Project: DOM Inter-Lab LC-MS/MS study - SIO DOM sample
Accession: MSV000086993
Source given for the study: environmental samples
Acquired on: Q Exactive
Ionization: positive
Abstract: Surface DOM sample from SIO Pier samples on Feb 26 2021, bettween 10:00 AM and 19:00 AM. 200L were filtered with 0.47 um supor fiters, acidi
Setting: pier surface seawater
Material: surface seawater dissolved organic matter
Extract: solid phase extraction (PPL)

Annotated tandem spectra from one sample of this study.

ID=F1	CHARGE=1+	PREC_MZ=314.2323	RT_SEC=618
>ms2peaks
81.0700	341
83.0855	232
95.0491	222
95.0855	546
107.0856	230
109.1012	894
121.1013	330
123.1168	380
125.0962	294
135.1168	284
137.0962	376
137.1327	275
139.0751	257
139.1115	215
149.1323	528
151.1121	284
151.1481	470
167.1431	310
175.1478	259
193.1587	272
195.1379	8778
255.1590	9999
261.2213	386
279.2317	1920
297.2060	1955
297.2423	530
Ion formula C17H32NO4+; adduct and structure open. (p = 0.97).
Annotated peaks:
297.2060 C17H29O4+ (NH3 lost)
255.1590 C14H23O4+ (C3H9N lost)
195.1379 C12H19O2+ (C5H13NO2 lost)
151.1481 C11H19+ (C6H13NO4 lost)
149.1323 C11H17+ (C6H15NO4 lost)
109.1012 C8H13+
95.0855 C7H11+

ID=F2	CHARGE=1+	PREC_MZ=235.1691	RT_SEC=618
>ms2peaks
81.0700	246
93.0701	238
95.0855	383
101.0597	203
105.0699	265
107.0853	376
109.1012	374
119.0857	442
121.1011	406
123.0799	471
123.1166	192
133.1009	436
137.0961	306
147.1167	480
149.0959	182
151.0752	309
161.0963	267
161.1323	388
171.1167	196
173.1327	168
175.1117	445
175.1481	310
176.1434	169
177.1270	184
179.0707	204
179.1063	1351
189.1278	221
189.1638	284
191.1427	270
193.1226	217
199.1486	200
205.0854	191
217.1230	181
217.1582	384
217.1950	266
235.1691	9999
Ion formula C15H23O2+; adduct and structure open. (p = 1.00).
Annotated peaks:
235.1691 precursor
217.1582 C15H21O+ (H2O lost)
199.1486 C15H19+ (2 H2O lost)
193.1226 C12H17O2+ (C3H6 lost)
191.1427 C13H19O+ (C2H4O lost)
189.1638 C14H21+ (CH2O2 lost)
189.1278 C13H17O+ (C2H6O lost)
179.1063 C11H15O2+ (C4H8 lost)
177.1270 C12H17O+ (C3H6O lost)
175.1481 C13H19+ (C2H4O2 lost)
175.1117 C12H15O+ (C3H8O lost)
173.1327 C13H17+ (C2H6O2 lost)
171.1167 C13H15+ (C2H8O2 lost)
161.1323 C12H17+ (C3H6O2 lost)
161.0963 C11H13O+ (C4H10O lost)
151.0752 C9H11O2+ (C6H12 lost)
149.0959 C10H13O+ (C5H10O lost)
147.1167 C11H15+ (C4H8O2 lost)
137.0961 C9H13O+ (C6H10O lost)
133.1009 C10H13+ (C5H10O2 lost)
123.1166 C9H15+ (C6H8O2 lost)
119.0857 C9H11+ (C6H12O2 lost)
109.1012 C8H13+ (C7H10O2 lost)
107.0853 C8H11+ (C7H12O2 lost)
105.0699 C8H9+ (C7H14O2 lost)
101.0597 C5H9O2+ (C10H14 lost)
95.0855 C7H11+ (C8H12O2 lost)
93.0701 C7H9+ (C8H14O2 lost)
81.0700 C6H9+ (C9H14O2 lost)

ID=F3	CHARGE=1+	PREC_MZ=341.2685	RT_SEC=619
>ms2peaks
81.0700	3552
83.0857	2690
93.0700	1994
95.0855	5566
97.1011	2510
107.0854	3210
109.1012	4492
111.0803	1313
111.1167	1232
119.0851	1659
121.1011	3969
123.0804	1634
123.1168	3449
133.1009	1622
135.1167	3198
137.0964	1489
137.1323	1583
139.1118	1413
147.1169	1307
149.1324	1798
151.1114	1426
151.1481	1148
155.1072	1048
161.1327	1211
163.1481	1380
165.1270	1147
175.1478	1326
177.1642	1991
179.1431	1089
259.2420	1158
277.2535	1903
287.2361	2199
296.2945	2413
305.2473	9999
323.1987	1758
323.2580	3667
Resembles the [M+H-H2O]+ spectrum of FA 18:2;O3 (m/z 311.2217); the precursor differs by +C2H6. That gives C20H37O4+. The formula is firmer than the structure.
Annotated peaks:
323.2580 C20H35O3+ (H2O lost)
305.2473 C20H33O2+ (2 H2O lost)
287.2361 C20H31O+ (3 H2O lost)
259.2420 C19H31+ (CH6O4 lost)
179.1431 C12H19O+ (C8H18O3 lost)
177.1642 C13H21+ (C7H16O4 lost)
175.1478 C13H19+ (C7H18O4 lost)
165.1270 C11H17O+ (C9H20O3 lost)
163.1481 C12H19+ (C8H18O4 lost)
161.1327 C12H17+ (C8H20O4 lost)
151.1481 C11H19+ (C9H18O4 lost)
151.1114 C10H15O+ (C10H22O3 lost)
149.1324 C11H17+ (C9H20O4 lost)
147.1169 C11H15+ (C9H22O4 lost)
139.1118 C9H15O+
137.1323 C10H17+
137.0964 C9H13O+
135.1167 C10H15+
133.1009 C10H13+
123.1168 C9H15+
119.0851 C9H11+
111.1167 C8H15+
111.0803 C7H11O+
109.1012 C8H13+
107.0854 C8H11+
97.1011 C7H13+
95.0855 C7H11+
93.0700 C7H9+
83.0857 C6H11+
81.0700 C6H9+

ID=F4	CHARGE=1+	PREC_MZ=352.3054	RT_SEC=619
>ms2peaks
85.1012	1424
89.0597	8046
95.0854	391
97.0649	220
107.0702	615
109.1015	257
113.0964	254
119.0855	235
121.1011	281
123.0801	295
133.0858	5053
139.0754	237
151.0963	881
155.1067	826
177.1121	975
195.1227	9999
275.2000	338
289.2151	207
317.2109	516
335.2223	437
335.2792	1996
Likely formula C18H38O5 ([M+NH4]+, ion C18H42NO5+). (p = 0.96).
Annotated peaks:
335.2792 C18H39O5+ (NH3 lost)
195.1227 C8H19O5+ (C10H23N lost)
155.1067 C9H15O2+ (C9H27NO3 lost)
151.0963 C6H15O4+
107.0702 C4H11O3+
85.1012 C6H13+
Chance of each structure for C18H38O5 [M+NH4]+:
2-[2-[2-(2-decoxyethoxy)ethoxy]ethoxy]ethanol, CCCCCCCCCCOCCOCCOCCOCCO 0.37
2-[2-[2-[2-(8-methylnonoxy)ethoxy]ethoxy]ethoxy]ethanol, CC(C)CCCCCCCOCCOCCOCCOCCO 0.05
other 0.58

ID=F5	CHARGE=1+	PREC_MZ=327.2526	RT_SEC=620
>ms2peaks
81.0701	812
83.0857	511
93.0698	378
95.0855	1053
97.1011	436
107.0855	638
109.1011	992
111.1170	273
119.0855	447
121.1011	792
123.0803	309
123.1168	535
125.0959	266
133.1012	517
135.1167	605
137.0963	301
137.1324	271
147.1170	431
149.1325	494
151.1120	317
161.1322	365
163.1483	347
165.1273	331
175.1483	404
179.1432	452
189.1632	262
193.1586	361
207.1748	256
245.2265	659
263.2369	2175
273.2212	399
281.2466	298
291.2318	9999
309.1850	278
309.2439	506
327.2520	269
Ion formula C19H35O4+; adduct and structure open. (p = 1.00).
Annotated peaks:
327.2520 precursor
291.2318 C19H31O2+ (2 H2O lost)
263.2369 C18H31O+ (CH2O2 + H2O lost)
245.2265 C18H29+ (CH6O4 lost)
179.1432 C12H19O+ (C7H16O3 lost)
175.1483 C13H19+ (C6H16O4 lost)
149.1325 C11H17+ (C8H18O4 lost)
147.1170 C11H15+ (C8H20O4 lost)
135.1167 C10H15+ (C9H20O4 lost)
133.1012 C10H13+ (C9H22O4 lost)
123.1168 C9H15+
119.0855 C9H11+
109.1011 C8H13+
107.0855 C8H11+
97.1011 C7H13+
95.0855 C7H11+
83.0857 C6H11+
81.0701 C6H9+

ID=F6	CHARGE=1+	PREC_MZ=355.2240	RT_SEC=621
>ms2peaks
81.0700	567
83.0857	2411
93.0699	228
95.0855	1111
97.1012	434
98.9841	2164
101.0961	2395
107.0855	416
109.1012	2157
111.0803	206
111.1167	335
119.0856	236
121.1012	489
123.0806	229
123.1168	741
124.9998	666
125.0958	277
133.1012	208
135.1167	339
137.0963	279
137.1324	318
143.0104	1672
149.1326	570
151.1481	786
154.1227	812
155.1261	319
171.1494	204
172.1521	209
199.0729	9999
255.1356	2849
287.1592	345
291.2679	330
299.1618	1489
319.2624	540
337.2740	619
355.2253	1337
Likely formula C16H35O6P ([M+H]+, ion C16H36O6P+). Likely class: Organic phosphoric acids and derivatives. (p = 0.96).
Annotated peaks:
355.2253 precursor
299.1618 C12H28O6P+ (C4H8 lost)
255.1356 C10H24O5P+ (C6H12O lost)
199.0729 C6H16O5P+ (C10H20O lost)
151.1481 C11H19+
149.1326 C11H17+
143.0104 C2H8O5P+
124.9998 C2H6O4P+
123.1168 C9H15+
109.1012 C8H13+
107.0855 C8H11+
101.0961 C6H13O+
98.9841 H4O4P+
97.1012 C7H13+
95.0855 C7H11+
83.0857 C6H11+
81.0700 C6H9+
Chance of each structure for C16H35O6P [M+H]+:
CCCCOCCOP(=O)(OCCCC)OCCOCCCC (in silico) 0.22
other 0.78

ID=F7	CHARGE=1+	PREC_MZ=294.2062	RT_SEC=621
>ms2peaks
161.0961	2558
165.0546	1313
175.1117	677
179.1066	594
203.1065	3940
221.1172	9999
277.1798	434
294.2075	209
Ion formula C17H28NO3+; adduct and structure open. (p = 1.00).
Annotated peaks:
294.2075 precursor
277.1798 C17H25O3+ (NH3 lost)
221.1172 C13H17O3+ (C4H11N lost)
179.1066 C11H15O2+ (C6H13NO lost)
175.1117 C12H15O+ (C5H13NO2 lost)
165.0546 C9H9O3+ (C8H19N lost)
161.0961 C11H13O+ (C6H15NO2 lost)

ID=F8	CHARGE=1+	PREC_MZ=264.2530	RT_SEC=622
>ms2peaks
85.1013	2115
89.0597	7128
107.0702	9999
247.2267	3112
Likely formula C14H30O3 ([M+NH4]+, ion C14H34NO3+). (p = 0.98).
Annotated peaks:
247.2267 C14H31O3+ (NH3 lost)
107.0702 C4H11O3+ (C10H23N lost)
85.1013 C6H13+ (C8H21NO3 lost)
Chance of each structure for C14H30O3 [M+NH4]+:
2-(2-decoxyethoxy)ethanol, CCCCCCCCCCOCCOCCO 0.30
2-[2-(8-methylnonoxy)ethoxy]ethanol, CC(C)CCCCCCCOCCOCCO 0.07
other 0.63

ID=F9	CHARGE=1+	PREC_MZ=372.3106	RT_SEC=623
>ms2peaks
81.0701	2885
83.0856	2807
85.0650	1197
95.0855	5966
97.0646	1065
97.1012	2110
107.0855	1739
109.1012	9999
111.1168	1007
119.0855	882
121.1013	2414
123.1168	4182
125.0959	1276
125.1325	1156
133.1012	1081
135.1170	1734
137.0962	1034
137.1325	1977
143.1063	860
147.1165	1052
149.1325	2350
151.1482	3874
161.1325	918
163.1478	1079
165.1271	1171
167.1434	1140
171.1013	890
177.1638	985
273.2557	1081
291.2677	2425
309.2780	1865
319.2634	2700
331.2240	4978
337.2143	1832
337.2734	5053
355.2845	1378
Likely formula C21H38O4 ([M+NH4]+, ion C21H42NO4+). (p = 0.96).
Annotated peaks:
355.2845 C21H39O4+ (NH3 lost)
337.2734 C21H37O3+ (H2O + NH3 lost)
319.2634 C21H35O2+ (2 H2O + NH3 lost)
309.2780 C20H37O2+ (CH5NO2 lost)
291.2677 C20H35O+ (CH7NO3 lost)
177.1638 C13H21+ (C8H21NO4 lost)
171.1013 C9H15O3+
167.1434 C11H19O+
165.1271 C11H17O+
163.1478 C12H19+
161.1325 C12H17+
151.1482 C11H19+
149.1325 C11H17+
147.1165 C11H15+
143.1063 C8H15O2+
137.1325 C10H17+
137.0962 C9H13O+
135.1170 C10H15+
133.1012 C10H13+
125.1325 C9H17+
125.0959 C8H13O+
123.1168 C9H15+
119.0855 C9H11+
111.1168 C8H15+
109.1012 C8H13+
107.0855 C8H11+
97.1012 C7H13+
97.0646 C6H9O+
95.0855 C7H11+
85.0650 C5H9O+
83.0856 C6H11+
81.0701 C6H9+

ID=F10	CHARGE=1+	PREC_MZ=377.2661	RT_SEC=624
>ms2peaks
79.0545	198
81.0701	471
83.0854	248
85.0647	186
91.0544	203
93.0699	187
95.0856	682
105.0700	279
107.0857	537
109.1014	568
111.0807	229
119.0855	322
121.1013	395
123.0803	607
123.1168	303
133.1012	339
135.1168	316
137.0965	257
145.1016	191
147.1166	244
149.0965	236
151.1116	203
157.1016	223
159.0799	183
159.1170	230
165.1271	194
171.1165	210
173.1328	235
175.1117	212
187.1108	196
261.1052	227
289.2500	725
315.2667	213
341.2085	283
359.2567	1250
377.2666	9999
Likely formula C21H38O4 ([M+Na]+, ion C21H38NaO4+). (p = 0.91).
Annotated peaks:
377.2666 precursor
359.2567 C21H36NaO3+ (H2O lost)
315.2667 C20H36NaO+ (CH2O3 lost)
289.2500 C18H34NaO+ (C3H4O3 lost)
187.1108 C13H15O+ (C8H23NaO3 lost)
175.1117 C12H15O+
173.1328 C13H17+
171.1165 C13H15+
165.1271 C11H17O+
159.1170 C12H15+
159.0799 C11H11O+
157.1016 C12H13+
151.1116 C10H15O+
149.0965 C10H13O+
147.1166 C11H15+
145.1016 C11H13+
137.0965 C9H13O+
135.1168 C10H15+
133.1012 C10H13+
123.1168 C9H15+
119.0855 C9H11+
111.0807 C7H11O+
109.1014 C8H13+
107.0857 C8H11+
105.0700 C8H9+
95.0856 C7H11+
93.0699 C7H9+
91.0544 C7H7+
85.0647 C5H9O+
83.0854 C6H11+
81.0701 C6H9+
79.0545 C6H7+

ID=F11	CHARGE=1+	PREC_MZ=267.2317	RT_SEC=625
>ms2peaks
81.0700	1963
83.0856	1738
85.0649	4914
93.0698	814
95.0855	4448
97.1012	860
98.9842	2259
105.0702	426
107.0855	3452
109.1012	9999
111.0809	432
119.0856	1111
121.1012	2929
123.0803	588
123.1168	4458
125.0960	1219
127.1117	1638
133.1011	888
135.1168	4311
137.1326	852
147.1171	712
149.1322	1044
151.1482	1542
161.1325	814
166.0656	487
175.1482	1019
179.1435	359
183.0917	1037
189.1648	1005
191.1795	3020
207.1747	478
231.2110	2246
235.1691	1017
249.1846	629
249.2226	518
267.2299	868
Likely formula C17H30O2 ([M+H]+, ion C17H31O2+). (p = 0.79).
Annotated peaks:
267.2299 precursor
231.2110 C17H27+ (2 H2O lost)
207.1747 C14H23O+ (C3H8O lost)
191.1795 C14H23+ (C3H8O2 lost)
151.1482 C11H19+ (C6H12O2 lost)
149.1322 C11H17+ (C6H14O2 lost)
137.1326 C10H17+ (C7H14O2 lost)
135.1168 C10H15+ (C7H16O2 lost)
133.1011 C10H13+ (C7H18O2 lost)
127.1117 C8H15O+ (C9H16O lost)
125.0960 C8H13O+ (C9H18O lost)
123.1168 C9H15+ (C8H16O2 lost)
119.0856 C9H11+ (C8H20O2 lost)
111.0809 C7H11O+ (C10H20O lost)
109.1012 C8H13+ (C9H18O2 lost)
107.0855 C8H11+ (C9H20O2 lost)
105.0702 C8H9+ (C9H22O2 lost)
97.1012 C7H13+ (C10H18O2 lost)
95.0855 C7H11+ (C10H20O2 lost)
93.0698 C7H9+ (C10H22O2 lost)
85.0649 C5H9O+ (C12H22O lost)
83.0856 C6H11+ (C11H20O2 lost)
81.0700 C6H9+ (C11H22O2 lost)

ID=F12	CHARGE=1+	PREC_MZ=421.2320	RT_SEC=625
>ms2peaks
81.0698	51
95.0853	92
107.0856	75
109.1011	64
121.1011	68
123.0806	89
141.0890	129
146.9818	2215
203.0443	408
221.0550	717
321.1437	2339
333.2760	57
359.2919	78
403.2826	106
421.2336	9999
Likely formula C18H39O7P ([M+Na]+, ion C18H39NaO7P+). Likely class: Organic phosphoric acids and derivatives. (p = 1.00).
Annotated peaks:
421.2336 precursor
321.1437 C12H27NaO6P+ (C6H12O lost)
221.0550 C6H15NaO5P+
203.0443 C6H13NaO4P+
146.9818 C2H5NaO4P+
141.0890 C6H14NaO2+
Chance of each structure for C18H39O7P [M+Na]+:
Tri(butoxyethyl)phosphate, CCCCOCCOP(=O)(OCCOCCCC)OCCOCCCC 0.17
other 0.83
